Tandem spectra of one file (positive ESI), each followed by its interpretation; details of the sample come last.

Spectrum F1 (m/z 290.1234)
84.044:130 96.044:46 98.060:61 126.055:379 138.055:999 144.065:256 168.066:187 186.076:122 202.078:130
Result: Ion formula C12H20NO7+; adduct and structure open. Observed at 129 s.
Annotated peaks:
- 84.044 C4H6NO+
- 96.044 C5H6NO+ loss of C7H14O6
- 98.060 C5H8NO+ loss of C7H12O6
- 126.055 C6H8NO2+ loss of C6H12O5
- 138.055 C7H8NO2+ loss of C5H12O5
- 144.065 C6H10NO3+ loss of C6H10O4
- 168.066 C8H10NO3+ loss of C4H10O4
- 186.076 C8H12NO4+ loss of C4H8O3

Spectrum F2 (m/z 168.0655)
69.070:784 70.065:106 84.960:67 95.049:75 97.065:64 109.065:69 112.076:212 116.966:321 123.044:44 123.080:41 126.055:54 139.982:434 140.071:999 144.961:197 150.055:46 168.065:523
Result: Ion formula C8H10NO3+; adduct and structure open. Observed at 132 s.
Annotated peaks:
- 69.070 C5H9+ loss of C3HNO3
- 70.065 C4H8N+ loss of C4H2O3
- 95.049 C6H7O+ loss of C2H3NO2
- 97.065 C6H9O+ loss of C2HNO2
- 109.065 C7H9O+ loss of CHNO2
- 112.076 C6H10NO+ loss of C2O2
- 123.044 C7H7O2+ loss of CH3NO
- 126.055 C6H8NO2+ loss of C2H2O
- 140.071 C7H10NO2+ loss of CO
- 150.055 C8H8NO2+ loss of H2O
- 168.065 C8H10NO3+ (precursor)

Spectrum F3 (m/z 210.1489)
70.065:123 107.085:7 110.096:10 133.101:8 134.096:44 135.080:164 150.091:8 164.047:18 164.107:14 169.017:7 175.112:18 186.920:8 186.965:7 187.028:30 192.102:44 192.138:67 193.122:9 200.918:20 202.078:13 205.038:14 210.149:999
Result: Ion formula C12H20NO2+; adduct and structure open. Observed at 133 s.
Annotated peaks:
- 70.065 C4H8N+ loss of C8H12O2
- 107.085 C8H11+ loss of C4H9NO2
- 110.096 C7H12N+ loss of C5H8O2
- 133.101 C10H13+ loss of C2H7NO2
- 134.096 C9H12N+ loss of C3H8O2
- 135.080 C9H11O+ loss of C3H9NO
- 150.091 C9H12NO+ loss of C3H8O
- 164.107 C10H14NO+ loss of C2H6O
- 175.112 C12H15O+ loss of H2O + NH3
- 192.138 C12H18NO+ loss of H2O
- 193.122 C12H17O2+ loss of NH3
- 210.149 C12H20NO2+ (precursor)

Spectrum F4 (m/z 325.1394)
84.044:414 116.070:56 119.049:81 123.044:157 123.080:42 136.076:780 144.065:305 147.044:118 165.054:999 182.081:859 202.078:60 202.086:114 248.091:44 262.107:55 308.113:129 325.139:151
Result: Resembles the [M+H]+ spectrum of Glutamyltyrosine (NC(CCC(=O)NC(Cc1ccc(O)cc1)C(=O)O)C(=O)O, m/z 311.1238); the precursor differs by +CH2. Likely C15H20N2O6, observed as [M+H]+. Suggests one more CH2 (methylated form or homolog). The link is tentative. Observed at 133 s.
Annotated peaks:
- 84.044 C4H6NO+
- 119.049 C8H7O+
- 123.044 C7H7O2+
- 136.076 C8H10NO+ loss of C7H11NO5
- 144.065 C6H10NO3+ loss of C9H11NO3
- 147.044 C9H7O2+ loss of C6H14N2O4
- 165.054 C9H9O3+ loss of C6H12N2O3
- 182.081 C9H12NO3+ loss of C6H9NO3
- 248.091 C13H14NO4+ loss of C2H7NO2
- 262.107 C14H16NO4+ loss of CH5NO2
- 308.113 C15H18NO6+ loss of NH3
- 325.139 C15H21N2O6+ (precursor)

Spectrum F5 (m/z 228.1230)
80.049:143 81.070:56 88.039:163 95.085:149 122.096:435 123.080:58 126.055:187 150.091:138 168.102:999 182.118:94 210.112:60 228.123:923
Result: Ion C11H18NO4+, likely [M+H]+ of C11H17NO4; structure open. Likely class: Carboxylic acids and derivatives. Observed at 134 s.
Annotated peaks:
- 80.049 C5H6N+ loss of C6H12O4
- 81.070 C6H9+ loss of C5H9NO4
- 88.039 C3H6NO2+ loss of C8H12O2
- 95.085 C7H11+ loss of C4H7NO4
- 122.096 C8H12N+ loss of C3H6O4
- 126.055 C6H8NO2+ loss of C5H10O2
- 150.091 C9H12NO+ loss of C2H6O3
- 168.102 C9H14NO2+ loss of C2H4O2
- 182.118 C10H16NO2+ loss of CH2O2
- 210.112 C11H16NO3+ loss of H2O
- 228.123 C11H18NO4+ (precursor)

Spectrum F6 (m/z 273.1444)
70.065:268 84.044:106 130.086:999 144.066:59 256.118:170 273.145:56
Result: Ion C12H21N2O5+, likely [M+H]+ of C12H20N2O5; structure open. Likely class: Carboxylic acids and derivatives. Observed at 138 s.
Annotated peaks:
- 70.065 C4H8N+
- 84.044 C4H6NO+ loss of C8H15NO4
- 130.086 C6H12NO2+ loss of C6H9NO3
- 144.066 C6H10NO3+ loss of C6H11NO2
- 256.118 C12H18NO5+ loss of NH3
- 273.145 C12H21N2O5+ (precursor)
Candidates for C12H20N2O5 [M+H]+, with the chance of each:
- COC(=O)C(N)CCC(=O)N1CCCC1C(=O)OC (in silico): 17%
- none of these: 83%

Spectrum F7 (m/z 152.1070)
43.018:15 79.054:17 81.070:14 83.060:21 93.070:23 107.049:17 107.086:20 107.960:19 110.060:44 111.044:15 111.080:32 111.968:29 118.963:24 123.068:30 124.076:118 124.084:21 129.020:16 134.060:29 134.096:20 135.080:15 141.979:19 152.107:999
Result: Ion formula C9H14NO+; adduct and structure open. Observed at 139 s.
Annotated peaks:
- 43.018 C2H3O+ loss of C7H11N
- 79.054 C6H7+ loss of C3H7NO
- 81.070 C6H9+ loss of C3H5NO
- 93.070 C7H9+ loss of C2H5NO
- 107.049 C7H7O+ loss of C2H7N
- 107.086 C8H11+ loss of CH3NO
- 110.060 C6H8NO+ loss of C3H6
- 111.080 C7H11O+ loss of C2H3N
- 124.076 C7H10NO+ loss of C2H4
- 134.096 C9H12N+ loss of H2O
- 135.080 C9H11O+ loss of NH3
- 152.107 C9H14NO+ (precursor)

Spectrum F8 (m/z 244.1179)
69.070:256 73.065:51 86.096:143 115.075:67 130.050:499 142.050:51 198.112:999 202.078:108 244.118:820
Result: Ion formula C11H18NO5+; adduct and structure open. Observed at 144 s.
Annotated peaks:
- 69.070 C5H9+ loss of C6H9NO5
- 73.065 C4H9O+ loss of C7H9NO4
- 86.096 C5H12N+ loss of C6H6O5
- 115.075 C6H11O2+ loss of C5H7NO3
- 130.050 C5H8NO3+ loss of C6H10O2
- 142.050 C6H8NO3+ loss of C5H10O2
- 198.112 C10H16NO3+ loss of CH2O2
- 244.118 C11H18NO5+ (precursor)

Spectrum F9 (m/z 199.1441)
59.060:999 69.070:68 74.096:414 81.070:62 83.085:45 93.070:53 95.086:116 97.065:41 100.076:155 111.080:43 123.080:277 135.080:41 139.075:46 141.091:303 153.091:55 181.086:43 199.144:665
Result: Ion formula C10H19N2O2+; adduct and structure open. Observed at 145 s.
Annotated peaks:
- 59.060 C2H7N2+ loss of C8H12O2
- 69.070 C5H9+ loss of C5H10N2O2
- 74.096 C4H12N+ loss of C6H7NO2
- 81.070 C6H9+ loss of C4H10N2O2
- 83.085 C6H11+ loss of C4H8N2O2
- 93.070 C7H9+ loss of C3H10N2O2
- 95.086 C7H11+ loss of C3H8N2O2
- 97.065 C6H9O+ loss of C4H10N2O
- 100.076 C5H10NO+ loss of C5H9NO
- 111.080 C7H11O+ loss of C3H8N2O
- 135.080 C9H11O+ loss of CH8N2O
- 139.075 C8H11O2+ loss of C2H8N2
- 141.091 C8H13O2+ loss of C2H6N2
- 153.091 C9H13O2+ loss of CH6N2
- 199.144 C10H19N2O2+ (precursor)

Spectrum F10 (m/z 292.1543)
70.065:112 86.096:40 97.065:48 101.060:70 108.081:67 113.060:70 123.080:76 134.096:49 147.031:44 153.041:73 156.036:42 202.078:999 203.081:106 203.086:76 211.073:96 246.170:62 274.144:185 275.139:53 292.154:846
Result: Ion formula C16H22NO4+; adduct and structure open. Observed at 146 s.
Annotated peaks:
- 70.065 C4H8N+
- 86.096 C5H12N+
- 97.065 C6H9O+ loss of C10H13NO3
- 101.060 C5H9O2+ loss of C11H13NO2
- 108.081 C7H10N+ loss of C9H12O4
- 113.060 C6H9O2+ loss of C10H13NO2
- 134.096 C9H12N+ loss of C7H10O4
- 203.086 C16H11+ loss of H11NO4
- 274.144 C16H20NO3+ loss of H2O
- 292.154 C16H22NO4+ (precursor)

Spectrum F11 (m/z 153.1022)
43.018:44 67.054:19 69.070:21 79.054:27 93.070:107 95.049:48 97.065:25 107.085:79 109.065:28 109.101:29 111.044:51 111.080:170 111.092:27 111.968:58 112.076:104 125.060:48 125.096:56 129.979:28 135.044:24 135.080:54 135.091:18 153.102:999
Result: Ion formula C8H13N2O+; adduct and structure open. Observed at 147 s.
Annotated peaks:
- 43.018 C2H3O+ loss of C6H10N2
- 67.054 C5H7+ loss of C3H6N2O
- 69.070 C5H9+ loss of C3H4N2O
- 79.054 C6H7+ loss of C2H6N2O
- 93.070 C7H9+ loss of CH4N2O
- 95.049 C6H7O+ loss of C2H6N2
- 97.065 C6H9O+ loss of C2H4N2
- 109.065 C7H9O+ loss of CH4N2
- 111.080 C7H11O+ loss of CH2N2
- 111.092 C6H11N2+ loss of C2H2O
- 112.076 C6H10NO+ loss of C2H3N
- 135.091 C8H11N2+ loss of H2O
- 153.102 C8H13N2O+ (precursor)

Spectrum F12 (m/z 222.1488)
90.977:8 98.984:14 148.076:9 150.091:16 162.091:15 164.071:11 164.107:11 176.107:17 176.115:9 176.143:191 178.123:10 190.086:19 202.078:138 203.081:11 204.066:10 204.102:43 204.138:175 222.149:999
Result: Ion formula C13H20NO2+; adduct and structure open. Observed at 148 s.
Annotated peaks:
- 148.076 C9H10NO+ loss of C4H10O
- 150.091 C9H12NO+ loss of C4H8O
- 162.091 C10H12NO+ loss of C3H8O
- 164.071 C9H10NO2+ loss of C4H10
- 164.107 C10H14NO+ loss of C3H6O
- 176.107 C11H14NO+ loss of C2H6O
- 176.143 C12H18N+ loss of CH2O2
- 178.123 C11H16NO+ loss of C2H4O
- 204.138 C13H18NO+ loss of H2O
- 222.149 C13H20NO2+ (precursor)

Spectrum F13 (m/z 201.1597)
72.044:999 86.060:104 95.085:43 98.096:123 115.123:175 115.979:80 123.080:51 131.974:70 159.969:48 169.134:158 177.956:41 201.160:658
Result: Ion formula C10H21N2O2+; adduct and structure open. Observed at 152 s.
Annotated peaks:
- 72.044 C3H6NO+ loss of C7H15NO
- 86.060 C4H8NO+ loss of C6H13NO
- 95.085 C7H11+ loss of C3H10N2O2
- 98.096 C6H12N+ loss of C4H9NO2
- 115.123 C6H15N2+ loss of C4H6O2
- 169.134 C9H17N2O+ loss of CH4O
- 201.160 C10H21N2O2+ (precursor)

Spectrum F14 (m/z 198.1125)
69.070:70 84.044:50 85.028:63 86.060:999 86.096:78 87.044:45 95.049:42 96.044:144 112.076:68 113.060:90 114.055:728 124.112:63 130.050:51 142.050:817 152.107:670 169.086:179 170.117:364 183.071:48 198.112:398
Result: Ion formula C10H16NO3+; adduct and structure open. Observed at 153 s.
Annotated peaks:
- 69.070 C5H9+ loss of C5H7NO3
- 84.044 C4H6NO+ loss of C6H10O2
- 85.028 C4H5O2+ loss of C6H11NO
- 86.060 C4H8NO+ loss of C6H8O2
- 86.096 C5H12N+ loss of C5H4O3
- 87.044 C4H7O2+ loss of C6H9NO
- 95.049 C6H7O+ loss of C4H9NO2
- 96.044 C5H6NO+ loss of C5H10O2
- 112.076 C6H10NO+ loss of C4H6O2
- 113.060 C6H9O2+ loss of C4H7NO
- 114.055 C5H8NO2+ loss of C5H8O
- 124.112 C8H14N+ loss of C2H2O3
- 130.050 C5H8NO3+ loss of C5H8
- 142.050 C6H8NO3+ loss of C4H8
- 152.107 C9H14NO+ loss of CH2O2
- 169.086 C9H13O3+ loss of CH3N
- 170.117 C9H16NO2+ loss of CO
- 198.112 C10H16NO3+ (precursor)

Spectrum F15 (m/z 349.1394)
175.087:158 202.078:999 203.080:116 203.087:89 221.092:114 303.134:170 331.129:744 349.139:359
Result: Ion C17H21N2O6+, likely [M+H]+ of C17H20N2O6; structure open. Observed at 154 s.
Annotated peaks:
- 175.087 C10H11N2O+ loss of C7H10O5
- 221.092 C11H13N2O3+ loss of C6H8O3
- 303.134 C16H19N2O4+ loss of CH2O2
- 331.129 C17H19N2O5+ loss of H2O
- 349.139 C17H21N2O6+ (precursor)

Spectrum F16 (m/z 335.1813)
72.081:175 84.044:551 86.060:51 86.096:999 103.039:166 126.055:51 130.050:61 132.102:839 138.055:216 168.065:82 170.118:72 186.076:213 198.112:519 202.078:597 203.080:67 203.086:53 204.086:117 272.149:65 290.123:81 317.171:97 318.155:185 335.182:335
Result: Ion C14H27N2O7+, likely [M+H]+ of C14H26N2O7; structure open. Observed at 155 s.
Annotated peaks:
- 72.081 C4H10N+
- 84.044 C4H6NO+
- 86.060 C4H8NO+
- 86.096 C5H12N+
- 103.039 C4H7O3+
- 126.055 C6H8NO2+
- 130.050 C5H8NO3+
- 132.102 C6H14NO2+
- 138.055 C7H8NO2+ loss of C7H19NO5
- 168.065 C8H10NO3+ loss of C6H17NO4
- 170.118 C9H16NO2+ loss of C5H11NO5
- 186.076 C8H12NO4+ loss of C6H15NO3
- 198.112 C10H16NO3+ loss of C4H11NO4
- 204.086 C8H14NO5+ loss of C6H13NO2
- 272.149 C13H22NO5+ loss of CH5NO2
- 290.123 C12H20NO7+ loss of C2H7N
- 317.171 C14H25N2O6+ loss of H2O
- 318.155 C14H24NO7+ loss of NH3
- 335.182 C14H27N2O7+ (precursor)
Candidates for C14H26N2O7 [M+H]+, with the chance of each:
- CCC(C)C(NC(=O)CCC(N)C(=O)OCC(O)CO)C(=O)O (in silico): 7%
- CC(C)CC(NC(=O)CCC(N)C(=O)OCC(O)CO)C(=O)O (in silico): 5%
- none of these: 88%

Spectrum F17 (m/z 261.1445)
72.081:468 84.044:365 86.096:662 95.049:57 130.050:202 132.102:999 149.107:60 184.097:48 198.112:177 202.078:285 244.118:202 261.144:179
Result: Tentative: gamma-Glutamylleucine (C11H20N2O5, [M+H]+), C(C(C)C)C(N=C(O)CCC(N)C(=O)O)C(=O)O, or a close isomer. Observed at 158 s.
Annotated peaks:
- 84.044 C4H6NO+ loss of C7H15NO4
- 86.096 C5H12N+ loss of C6H9NO5
- 130.050 C5H8NO3+ loss of C6H13NO2
- 132.102 C6H14NO2+ loss of C5H7NO3
- 198.112 C10H16NO3+ loss of CH5NO2
- 244.118 C11H18NO5+ loss of NH3
- 261.144 C11H21N2O5+ (precursor)

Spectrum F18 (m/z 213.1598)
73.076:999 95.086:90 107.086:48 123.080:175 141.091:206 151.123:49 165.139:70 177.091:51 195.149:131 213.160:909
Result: Ion formula C11H21N2O2+; adduct and structure open. Observed at 158 s.
Annotated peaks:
- 73.076 C3H9N2+ loss of C8H12O2
- 95.086 C7H11+ loss of C4H10N2O2
- 107.086 C8H11+ loss of C3H10N2O2
- 141.091 C8H13O2+ loss of C3H8N2
- 151.123 C9H15N2+ loss of C2H6O2
- 165.139 C10H17N2+ loss of CH4O2
- 195.149 C11H19N2O+ loss of H2O
- 213.160 C11H21N2O2+ (precursor)

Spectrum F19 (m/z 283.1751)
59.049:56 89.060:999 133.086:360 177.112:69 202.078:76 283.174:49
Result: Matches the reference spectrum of Hexaethylene glycol. Formula C12H26O7, ion [M+H]+, structure C(O)COCCOCCOCCOCCOCCO. Observed at 159 s.
Annotated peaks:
- 89.060 C4H9O2+ from *CCOCCO
- 133.086 C6H13O3+ from *CCOCCOCCO
- 177.112 C8H17O4+ from *CCOCCOCCOCCO
- 283.174 C12H27O7+ (precursor)

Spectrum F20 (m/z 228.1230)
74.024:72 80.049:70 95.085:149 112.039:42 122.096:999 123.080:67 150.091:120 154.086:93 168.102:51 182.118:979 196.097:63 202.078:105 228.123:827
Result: Ion C11H18NO4+, likely [M+H]+ of C11H17NO4; structure open. Likely class: Carboxylic acids and derivatives. Observed at 162 s.
Annotated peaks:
- 74.024 C2H4NO2+ loss of C9H14O2
- 80.049 C5H6N+ loss of C6H12O4
- 95.085 C7H11+ loss of C4H7NO4
- 112.039 C5H6NO2+ loss of C6H12O2
- 122.096 C8H12N+ loss of C3H6O4
- 150.091 C9H12NO+ loss of C2H6O3
- 154.086 C8H12NO2+ loss of C3H6O2
- 168.102 C9H14NO2+ loss of C2H4O2
- 182.118 C10H16NO2+ loss of CH2O2
- 196.097 C10H14NO3+ loss of CH4O
- 228.123 C11H18NO4+ (precursor)
Candidates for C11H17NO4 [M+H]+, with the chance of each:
- C=C(C)C1CNC(C(=O)O)C1CC(=O)OC (in silico): 15%
- none of these: 85%

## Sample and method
Source given for the study: environmental samples
This injection: method: laboratory 19; material: algae extract; extract: PPL solid-phase extraction
Study: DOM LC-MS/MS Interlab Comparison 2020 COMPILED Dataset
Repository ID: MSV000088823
